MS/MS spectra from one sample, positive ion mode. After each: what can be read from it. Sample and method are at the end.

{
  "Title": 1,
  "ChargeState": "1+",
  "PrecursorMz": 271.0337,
  "peaks": {"93.070": 3, "99.081": 5, "107.037": 5, "107.082": 5, "108.017": 3, "108.045": [15, "C6H6NO+"], "156.012": [100, "C6H6NO2S+"], "157.017": 13, "158.007": 8, "185.041": 3, "211.224": 4, "219.024": 5, "234.229": 4, "243.031": 4, "258.065": 4, "271.033": [43, "precursor"]}
}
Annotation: [M+H]+ of C9H10N4O2S2: sulfamethizole, Cc1nnc(NS(=O)(=O)c2ccc(N)cc2)s1. Likely class: Benzene and substituted derivatives. Retention 2.3 min.
Structure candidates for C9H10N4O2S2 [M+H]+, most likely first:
sulfamethizole, Cc1nnc(NS(=O)(=O)c2ccc(N)cc2)s1 0.92
other 0.08

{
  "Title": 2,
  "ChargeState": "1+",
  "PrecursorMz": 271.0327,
  "peaks": {"92.050": [10, "C6H6N+"], "108.043": 19, "116.026": [3, "C3H6N3S+"], "156.012": [100, "C6H6NO2S+"], "157.015": 8, "271.033": [45, "precursor"]}
}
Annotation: C9H10N4O2S2, seen as [M+H]+. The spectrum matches sulfamethizole, Cc1nnc(NS(=O)(=O)c2ccc(N)cc2)s1 (MSI level 2). Retention 2.3 min.

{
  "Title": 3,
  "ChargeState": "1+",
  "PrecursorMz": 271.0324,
  "peaks": {"92.048": 4, "108.044": [15, "C6H6NO+"], "156.012": [100, "C6H6NO2S+"], "157.015": 6, "271.032": [43, "precursor"]}
}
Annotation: C9H10N4O2S2, seen as [M+H]+. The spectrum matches sulfamethizole, Cc1nnc(NS(=O)(=O)c2ccc(N)cc2)s1 (MSI level 2). Retention 2.4 min.

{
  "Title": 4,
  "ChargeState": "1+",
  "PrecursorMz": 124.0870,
  "peaks": {"81.031": [2, "C3H3N3+•"], "83.060": [2, "C4H7N2+ loss of C2H3N"], "124.087": [100, "precursor"]}
}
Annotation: Ion formula C6H10N3+; adduct and structure open. Retention 9.6 min.

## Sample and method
Sample metadata: a blank or control run
